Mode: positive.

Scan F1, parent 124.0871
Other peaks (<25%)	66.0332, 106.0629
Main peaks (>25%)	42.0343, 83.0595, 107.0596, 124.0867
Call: The ion is C6H10N3+. (p = 1.00). Eluted at 22.7 min.
Assigned peaks: 124.0867 precursor; 107.0596 C6H7N2+; 83.0595 C4H7N2+; 66.0332 C4H4N+; 42.0343 C2H4N+

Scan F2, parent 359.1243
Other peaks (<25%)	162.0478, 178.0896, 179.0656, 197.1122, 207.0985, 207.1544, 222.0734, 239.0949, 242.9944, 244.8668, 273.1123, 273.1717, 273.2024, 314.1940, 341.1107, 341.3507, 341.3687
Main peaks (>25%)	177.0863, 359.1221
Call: Unassigned. Eluted at 22.7 min.

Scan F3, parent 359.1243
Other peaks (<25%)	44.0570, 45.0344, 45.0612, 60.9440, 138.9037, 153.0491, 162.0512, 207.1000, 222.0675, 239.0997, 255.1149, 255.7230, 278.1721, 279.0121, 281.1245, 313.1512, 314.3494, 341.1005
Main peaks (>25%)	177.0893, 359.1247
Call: No annotation. Eluted at 22.8 min.

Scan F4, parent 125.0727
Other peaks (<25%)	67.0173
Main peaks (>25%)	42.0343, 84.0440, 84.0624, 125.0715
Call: The ion is C6H9N2O+. (p = 0.91). Eluted at 22.9 min.
Assigned peaks: 125.0715 precursor; 84.0440 C4H6NO+; 67.0173 C4H3O+; 42.0343 C2H4N+

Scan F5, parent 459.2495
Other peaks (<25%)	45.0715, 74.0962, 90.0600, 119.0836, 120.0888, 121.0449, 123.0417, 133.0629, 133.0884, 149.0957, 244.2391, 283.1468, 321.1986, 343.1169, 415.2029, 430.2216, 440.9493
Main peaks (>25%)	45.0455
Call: No annotation. Eluted at 23.0 min.

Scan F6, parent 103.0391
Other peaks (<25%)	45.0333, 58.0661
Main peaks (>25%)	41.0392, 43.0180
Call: The ion is C4H7O3+. May be an in-source fragment. (p = 1.00). Eluted at 23.1 min.
Assigned peaks: 45.0333 C2H5O+; 43.0180 C2H3O+; 41.0392 C3H5+

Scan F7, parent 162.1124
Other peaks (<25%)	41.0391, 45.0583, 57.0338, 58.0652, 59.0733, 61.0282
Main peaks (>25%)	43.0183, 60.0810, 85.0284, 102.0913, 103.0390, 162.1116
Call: The ion is C7H16NO3+. Class: Organonitrogen compounds. (p = 1.00). Eluted at 23.1 min.
Assigned peaks: 162.1116 precursor; 103.0390 C4H7O3+; 102.0913 C5H12NO+; 85.0284 C4H5O2+; 60.0810 C3H10N+; 57.0338 C3H5O+; 43.0183 C2H3O+

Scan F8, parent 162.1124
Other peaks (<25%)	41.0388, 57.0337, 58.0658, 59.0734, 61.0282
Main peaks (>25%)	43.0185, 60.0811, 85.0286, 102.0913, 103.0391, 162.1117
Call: The ion is C7H16NO3+. Class: Organonitrogen compounds. (p = 1.00). Eluted at 23.1 min.
Assigned peaks: 162.1117 precursor; 103.0391 C4H7O3+; 102.0913 C5H12NO+; 85.0286 C4H5O2+; 60.0811 C3H10N+; 57.0337 C3H5O+; 43.0185 C2H3O+

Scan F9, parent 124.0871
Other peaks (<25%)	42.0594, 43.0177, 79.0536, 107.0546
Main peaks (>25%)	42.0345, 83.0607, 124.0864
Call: The ion is C6H10N3+. (p = 1.00). Eluted at 23.3 min.
Assigned peaks: 124.0864 precursor; 83.0607 C4H7N2+; 42.0345 C2H4N+

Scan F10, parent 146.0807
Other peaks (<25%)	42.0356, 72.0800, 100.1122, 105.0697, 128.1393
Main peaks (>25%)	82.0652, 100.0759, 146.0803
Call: Likely formula C6H11NO3 ([M+H]+, ion C6H12NO3+). Class: Carboxylic acids and derivatives. (p = 0.97). Eluted at 23.3 min.
Assigned peaks: 146.0803 precursor; 100.0759 C5H10NO+; 82.0652 C5H8N+; 72.0800 C4H10N+
Ranked candidates for C6H11NO3 [M+H]+: CN1CC(O)CC1C(=O)O 0.23; O=C(O)C1CCC(O)CN1 0.09; not listed 0.68

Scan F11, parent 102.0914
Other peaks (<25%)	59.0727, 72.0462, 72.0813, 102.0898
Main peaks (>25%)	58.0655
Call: The ion is C5H12NO+. Class: Organonitrogen compounds. (p = 0.97). Eluted at 23.4 min.
Assigned peaks: 72.0813 C4H10N+; 58.0655 C3H8N+

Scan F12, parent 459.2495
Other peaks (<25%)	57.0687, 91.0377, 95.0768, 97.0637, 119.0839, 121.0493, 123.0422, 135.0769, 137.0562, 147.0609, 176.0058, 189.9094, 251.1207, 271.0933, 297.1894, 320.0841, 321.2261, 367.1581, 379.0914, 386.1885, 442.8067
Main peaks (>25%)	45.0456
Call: Unassigned. Eluted at 23.5 min.

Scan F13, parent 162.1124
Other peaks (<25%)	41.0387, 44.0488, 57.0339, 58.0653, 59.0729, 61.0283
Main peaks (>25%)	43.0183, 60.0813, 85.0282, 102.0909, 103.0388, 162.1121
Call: The ion is C7H16NO3+. (p = 1.00). Eluted at 23.7 min.
Assigned peaks: 162.1121 precursor; 103.0388 C4H7O3+; 102.0909 C5H12NO+; 85.0282 C4H5O2+; 60.0813 C3H10N+; 58.0653 C3H8N+; 57.0339 C3H5O+; 43.0183 C2H3O+; 41.0387 C3H5+

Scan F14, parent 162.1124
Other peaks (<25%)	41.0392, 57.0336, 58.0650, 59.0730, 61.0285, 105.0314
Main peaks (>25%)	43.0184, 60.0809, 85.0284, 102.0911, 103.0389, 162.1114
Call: The ion is C7H16NO3+. (p = 1.00). Eluted at 23.7 min.
Assigned peaks: 162.1114 precursor; 103.0389 C4H7O3+; 102.0911 C5H12NO+; 85.0284 C4H5O2+; 60.0809 C3H10N+; 57.0336 C3H5O+; 43.0184 C2H3O+

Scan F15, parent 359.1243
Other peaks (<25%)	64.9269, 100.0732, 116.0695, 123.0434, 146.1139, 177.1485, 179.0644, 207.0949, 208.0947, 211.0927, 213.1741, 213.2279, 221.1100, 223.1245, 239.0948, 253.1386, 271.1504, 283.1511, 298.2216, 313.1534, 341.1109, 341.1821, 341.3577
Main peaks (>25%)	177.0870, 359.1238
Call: No annotation. Eluted at 23.8 min.

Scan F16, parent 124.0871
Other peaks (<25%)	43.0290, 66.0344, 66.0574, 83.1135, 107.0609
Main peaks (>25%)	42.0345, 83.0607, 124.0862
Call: The ion is C6H10N3+. (p = 1.00). Eluted at 23.8 min.
Assigned peaks: 124.0862 precursor; 107.0609 C6H7N2+; 83.0607 C4H7N2+; 66.0344 C4H4N+; 42.0345 C2H4N+

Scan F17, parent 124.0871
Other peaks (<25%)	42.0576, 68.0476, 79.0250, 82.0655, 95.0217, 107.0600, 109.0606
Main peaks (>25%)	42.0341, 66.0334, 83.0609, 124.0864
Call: The ion is C6H10N3+. (p = 1.00). Eluted at 23.9 min.
Assigned peaks: 124.0864 precursor; 107.0600 C6H7N2+; 83.0609 C4H7N2+; 82.0655 C5H8N+; 66.0334 C4H4N+; 42.0341 C2H4N+

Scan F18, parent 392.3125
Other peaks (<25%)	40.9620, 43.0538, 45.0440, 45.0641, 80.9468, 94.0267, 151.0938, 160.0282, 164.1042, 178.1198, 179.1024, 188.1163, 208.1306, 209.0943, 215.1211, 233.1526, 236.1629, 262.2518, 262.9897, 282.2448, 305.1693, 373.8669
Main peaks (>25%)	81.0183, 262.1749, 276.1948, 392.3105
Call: No confident match or formula. Eluted at 24.1 min.

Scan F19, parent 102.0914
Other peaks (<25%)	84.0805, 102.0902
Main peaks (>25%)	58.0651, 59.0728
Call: The ion is C5H12NO+. May be an in-source fragment. (p = 1.00). Eluted at 24.2 min.
Assigned peaks: 102.0902 precursor; 84.0805 C5H10N+; 58.0651 C3H8N+

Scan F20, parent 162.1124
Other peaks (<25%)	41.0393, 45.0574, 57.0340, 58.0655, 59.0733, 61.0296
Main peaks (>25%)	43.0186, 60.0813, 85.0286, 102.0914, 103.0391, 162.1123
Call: The ion is C7H16NO3+. Class: Organonitrogen compounds. (p = 1.00). Eluted at 24.2 min.
Assigned peaks: 162.1123 precursor; 103.0391 C4H7O3+; 102.0914 C5H12NO+; 85.0286 C4H5O2+; 60.0813 C3H10N+; 57.0340 C3H5O+; 43.0186 C2H3O+; 41.0393 C3H5+

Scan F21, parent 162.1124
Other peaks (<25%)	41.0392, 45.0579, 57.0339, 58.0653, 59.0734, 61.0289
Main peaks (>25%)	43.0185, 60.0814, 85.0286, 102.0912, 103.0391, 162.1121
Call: The ion is C7H16NO3+. Class: Organonitrogen compounds. (p = 1.00). Eluted at 24.3 min.
Assigned peaks: 162.1121 precursor; 103.0391 C4H7O3+; 102.0912 C5H12NO+; 85.0286 C4H5O2+; 60.0814 C3H10N+; 57.0339 C3H5O+; 43.0185 C2H3O+

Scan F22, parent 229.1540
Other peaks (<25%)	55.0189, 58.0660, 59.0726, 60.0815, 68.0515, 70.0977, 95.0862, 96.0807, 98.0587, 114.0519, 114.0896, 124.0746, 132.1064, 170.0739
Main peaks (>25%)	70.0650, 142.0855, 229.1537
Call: The ion is C11H21N2O3+. Class: Carboxylic acids and derivatives. (p = 0.99). Eluted at 24.4 min.
Assigned peaks: 229.1537 precursor; 142.0855 C7H12NO2+; 124.0746 C7H10NO+; 96.0807 C6H10N+; 95.0862 C7H11+; 70.0650 C4H8N+; 60.0815 C3H10N+; 58.0660 C3H8N+
Ranked candidates for C11H20N2O3 [M]+: Tmap, CC(C(=O)N1CCCC1C(=O)[O-])[N+](C)(C)C 0.30; not listed 0.70

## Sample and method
Organism or sample type: Homo sapiens
Instrument: 6545 Q-TOF LC/MS
Dose: 8 uL injection
Data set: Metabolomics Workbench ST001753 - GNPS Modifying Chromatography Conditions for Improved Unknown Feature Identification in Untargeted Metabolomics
Keywords: GNPS
